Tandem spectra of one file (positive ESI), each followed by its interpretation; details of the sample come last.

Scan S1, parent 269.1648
1) 95.0855 = 3
2) 148.0756 = 100 C9H10NO+
3) 254.1407 = 18 C16H18N2O+•
4) 269.1649 = 87 C17H21N2O+ (precursor)
Assignment: Composition C17H21N2O+; not identified further. Class: Benzene and substituted derivatives. Eluted at 5.2 min.

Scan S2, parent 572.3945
1) 79.0546 = 10 C6H7+
2) 81.0698 = 18 C6H9+
3) 83.0490 = 14 C5H7O+
4) 85.0647 = 8 C5H9O+
5) 89.0595 = 10
6) 91.0543 = 9 C7H7+
7) 93.0700 = 16 C7H9+
8) 95.0491 = 10 C6H7O+
9) 95.0855 = 11 C7H11+
10) 97.1011 = 17 C7H13+
11) 99.0441 = 13 C5H7O2+
12) 99.0804 = 11 C6H11O+
13) 107.0855 = 28 C8H11+
14) 109.0648 = 18 C7H9O+
15) 109.1012 = 16 C8H13+
16) 111.0804 = 11 C7H11O+
17) 119.0858 = 8 C9H11+
18) 121.0651 = 8 C8H9O+
19) 121.1011 = 14 C9H13+
20) 123.0802 = 19 C8H11O+
21) 125.0959 = 27 C8H13O+
22) 127.1116 = 7 C8H15O+
23) 133.1013 = 13 C10H13+
24) 137.0963 = 10 C9H13O+
25) 141.0907 = 7 C8H13O2+
26) 143.1062 = 15 C8H15O2+
27) 145.1012 = 11 C11H13+
28) 147.0800 = 7 C10H11O+
29) 147.1168 = 9 C11H15+
30) 149.0962 = 11 C10H13O+
31) 151.1115 = 9 C10H15O+
32) 163.1119 = 13 C11H15O+
33) 185.1536 = 100 C11H21O2+
34) 189.1115 = 10 C9H17O4+
35) 227.1284 = 7 C12H19O4+
36) 519.3322 = 8
Assignment: The ion is best explained as C34H54NO6+. Eluted at 5.3 min.

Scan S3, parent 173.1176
1) 81.0699 = 19 C6H9+ (loss of C3H8O3)
2) 83.0856 = 7 C6H11+ (loss of C3H6O3)
3) 85.0648 = 6 C5H9O+ (loss of C4H8O2)
4) 91.0543 = 8 C7H7+ (loss of C2H10O3)
5) 93.0700 = 3
6) 95.0855 = 9 C7H11+ (loss of C2H6O3)
7) 105.0697 = 6 C8H9+ (loss of CH8O3)
8) 109.1013 = 100 C8H13+ (loss of CH2O2 + H2O)
9) 117.0701 = 4
10) 119.0855 = 12 C9H11+ (loss of 3 H2O)
11) 122.0193 = 6
12) 130.1168 = 3
13) 131.0855 = 47
14) 137.0961 = 5 C9H13O+ (loss of 2 H2O)
15) 143.9093 = 4
16) 144.0925 = 4
17) 145.1014 = 27
18) 150.0141 = 13
19) 158.1092 = 8
20) 173.1173 = 12 C9H17O3+ (precursor)
Assignment: C9H17O3+; most likely C9H16O3 as [M+H]+. No structure assigned. Eluted at 5.4 min.
Ranked candidates for C9H16O3 [M+H]+: FA 9:1+1O, O=CCCCCCCCC(=O)O 8%; 8-oxo-nonanoic acid, CC(=O)CCCCCCC(=O)O 3%; not listed 89%

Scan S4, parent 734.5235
1) 85.1013 = 21 C6H13+
2) 87.0442 = 12 C4H7O2+
3) 89.0598 = 100 C4H9O2+
4) 117.0911 = 9 C6H13O2+
5) 133.0859 = 35 C6H13O3+
6) 177.1123 = 11 C8H17O4+
7) 215.2006 = 5 C13H27O2+
8) 734.5268 = 4 C35H76NO14+ (precursor)
Assignment: C35H76NO14+; most likely C35H72O14 as [M+NH4]+. No structure assigned. Class: Organooxygen compounds. Eluted at 5.5 min.
Ranked candidates for C35H72O14 [M+NH4]+: CCCCCCCCCOCCOCCOCCOCCOCCOCCOCCOCCOCCOCCOCCOCCOCCO 48%; not listed 52%

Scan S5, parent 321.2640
1) 85.1013 = 22 C6H13+
2) 89.0598 = 100
3) 107.0703 = 6 C4H11O3+
4) 133.0859 = 28
5) 151.0966 = 4
6) 177.1121 = 5
7) 195.1226 = 14 C8H19O5+
8) 321.2649 = 6 C17H37O5+ (precursor)
Assignment: Composition C17H37O5+; not identified further. Eluted at 5.5 min.

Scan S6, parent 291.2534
1) 85.1013 = 27 C6H13+
2) 89.0598 = 100
3) 107.0703 = 5 C4H11O3+
4) 107.0855 = 3
5) 133.0860 = 14
6) 151.0965 = 20 C6H15O4+
Assignment: C16H35O4+; most likely C16H34O4 as [M+H]+. No structure assigned. Eluted at 5.9 min.
Ranked candidates for C16H34O4 [M+H]+: 2-[2-(2-decoxyethoxy)ethoxy]ethanol, CCCCCCCCCCOCCOCCOCCO 30%; 2-[2-[2-(8-methylnonoxy)ethoxy]ethoxy]ethanol, CC(C)CCCCCCCOCCOCCOCCO 16%; 2-[2-[2-(7-methylnonoxy)ethoxy]ethoxy]ethanol, CCC(C)CCCCCCOCCOCCOCCO 6%; 2-[2-[2-(3-methylnonoxy)ethoxy]ethoxy]ethanol, CCCCCCC(C)CCOCCOCCOCCO 6%; not listed 42%

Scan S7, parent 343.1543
1) 79.0544 = 30 C6H7+
2) 81.0699 = 68 C6H9+
3) 91.0543 = 25 C7H7+
4) 93.0699 = 38 C7H9+
5) 95.0856 = 58 C7H11+
6) 99.0798 = 24 C6H11O+
7) 105.0335 = 53 C7H5O+
8) 107.0852 = 46 C8H11+
9) 109.1011 = 50 C8H13+
10) 119.0855 = 29 C9H11+
11) 121.1011 = 100 C9H13+
12) 125.0961 = 31 C8H13O+
13) 131.0857 = 32 C10H11+
14) 133.1017 = 42 C10H13+
15) 135.1161 = 34 C10H15+
16) 139.1115 = 30 C9H15O+
17) 145.1019 = 31 C11H13+
18) 147.1165 = 66 C11H15+
19) 149.0960 = 36 C10H13O+
20) 149.1326 = 34 C11H17+
21) 159.1166 = 23 C12H15+
22) 163.0752 = 55 C10H11O2+
23) 173.1326 = 32 C13H17+
24) 189.1273 = 31 C13H17O+
25) 201.1638 = 22
26) 213.1635 = 24 C16H21+
27) 233.1899 = 34
28) 251.2005 = 31
29) 315.2151 = 48
30) 325.2517 = 39
Assignment: Composition C20H23O5+; not identified further. Eluted at 5.9 min.

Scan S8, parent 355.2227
1) 81.0701 = 12 C6H9+
2) 83.0857 = 30 C6H11+
3) 93.0700 = 6 C7H9+
4) 95.0856 = 10 C7H11+
5) 98.9842 = 46 H4O4P+
6) 99.0805 = 3
7) 101.0962 = 42 C6H13O+
8) 107.0857 = 5 C8H11+
9) 109.1013 = 51 C8H13+
10) 111.0807 = 5 C7H11O+
11) 119.0859 = 7 C9H11+
12) 121.1009 = 6 C9H13+
13) 123.1167 = 4 C9H15+
14) 125.0001 = 8 C2H6O4P+
15) 127.1122 = 13 C8H15O+
16) 137.0963 = 4
17) 143.0104 = 26 C2H8O5P+
18) 147.1167 = 4
19) 155.1072 = 5 C9H15O2+
20) 161.0965 = 4 C11H13O+
21) 173.1177 = 4 C9H17O3+
22) 199.0730 = 100 C6H16O5P+
23) 255.1351 = 25 C10H24O5P+
24) 291.1970 = 6
25) 299.1618 = 15 C12H28O6P+ (loss of C4H8)
Assignment: C16H36O6P+; most likely C16H35O6P as [M+H]+. No structure assigned. Eluted at 6.0 min.
Ranked candidates for C16H35O6P [M+H]+: CCCCOCCOP(=O)(OCCCC)OCCOCCCC (in silico) 22%; not listed 78%

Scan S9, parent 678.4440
1) 85.1009 = 5 C6H13+
2) 87.0441 = 48 C4H7O2+
3) 89.0598 = 44 C4H9O2+
4) 93.0697 = 8 C7H9+
5) 95.0854 = 6 C7H11+
6) 103.0389 = 100 C4H7O3+
7) 107.0858 = 6 C8H11+
8) 119.0847 = 5 C9H11+
9) 121.0647 = 20 C8H9O+
10) 123.0805 = 8 C8H11O+
11) 125.0963 = 7 C8H13O+
12) 131.0705 = 13 C6H11O3+
13) 133.0855 = 25 C6H13O3+
14) 135.1173 = 8 C10H15+
15) 147.0654 = 16 C6H11O4+
16) 147.0803 = 16 C10H11O+
17) 149.0959 = 12 C10H13O+
18) 159.1172 = 7 C12H15+
19) 161.1317 = 5 C12H17+
20) 163.1112 = 6 C11H15O+
21) 165.0911 = 13 C10H13O2+
22) 175.0972 = 5 C8H15O4+
23) 233.1897 = 27 C16H25O+
24) 234.0467 = 6
25) 247.2043 = 6
26) 277.2166 = 26 C18H29O2+
27) 291.2302 = 6
28) 411.3929 = 5
29) 516.7476 = 5
30) 678.4397 = 8 C34H64NO12+ (precursor)
Assignment: C34H64NO12+; most likely C34H60O12 as [M+NH4]+. No structure assigned. Eluted at 6.0 min.
Ranked candidates for C34H60O12 [M+NH4]+: CC(C)(C)CC(C)(C)c1ccc(OCCOCCOCCOCCOCCOCCOCCOCCOCCOCC(=O)O)cc1 (in silico) 13%; CCCCCCCCc1ccc(OCCOCCOCCOCCOCCOCCOCCOCCOCCOCC(=O)O)cc1 9%; not listed 78%

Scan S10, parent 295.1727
1) 79.0545 = 6 C6H7+
2) 87.0264 = 3
3) 95.0493 = 3
4) 103.0543 = 3
5) 105.0699 = 39 C8H9+
6) 107.0852 = 4 C8H11+
7) 133.0648 = 60 C9H9O+
8) 134.0726 = 26 C9H10O+•
9) 135.0804 = 100 C9H11O+
10) 143.0886 = 4
11) 151.0754 = 27 C9H11O2+
12) 165.0368 = 59 C9H9OS+
13) 167.0526 = 9 C9H11OS+
14) 179.0526 = 19 C10H11OS+
15) 277.1622 = 13 C17H25OS+ (loss of H2O)
16) 295.1731 = 8 C17H27O2S+ (precursor)
Assignment: Best ion formula, uncertain: C17H27O2S+. Eluted at 6.7 min.

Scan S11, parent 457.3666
1) 79.0546 = 32 C6H7+
2) 81.0703 = 56 C6H9+
3) 91.0546 = 28 C7H7+
4) 93.0701 = 84 C7H9+
5) 95.0857 = 82 C7H11+
6) 97.0652 = 35 C6H9O+
7) 97.1012 = 23 C7H13+
8) 105.0700 = 45 C8H9+
9) 107.0855 = 100 C8H11+
10) 109.0649 = 25 C7H9O+
11) 109.1013 = 99 C8H13+
12) 111.0804 = 30 C7H11O+
13) 119.0857 = 50 C9H11+
14) 121.1014 = 75 C9H13+
15) 123.1168 = 57 C9H15+
16) 125.0964 = 26 C8H13O+
17) 127.1117 = 32 C8H15O+
18) 131.0860 = 33 C10H11+
19) 133.1013 = 51 C10H13+
20) 135.1169 = 60 C10H15+
21) 145.1012 = 47 C11H13+
22) 147.1171 = 86 C11H15+
23) 149.1329 = 62 C11H17+
24) 159.1169 = 44 C12H15+
25) 161.1326 = 60 C12H17+
26) 163.1122 = 37 C11H15O+
27) 173.1323 = 27 C13H17+
28) 175.1480 = 24 C13H19+
29) 203.1808 = 26
30) 439.3587 = 63 C30H47O2+ (loss of H2O)
Assignment: Composition C30H49O3+; not identified further. Eluted at 6.8 min.

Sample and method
Species named by the depositors: Homo sapiens
Mass spectrometer: Q Exactive
Study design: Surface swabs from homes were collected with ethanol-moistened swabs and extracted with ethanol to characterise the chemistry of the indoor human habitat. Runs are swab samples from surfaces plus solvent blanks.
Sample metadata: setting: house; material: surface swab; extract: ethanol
Project: Homechem LCMS data
MassIVE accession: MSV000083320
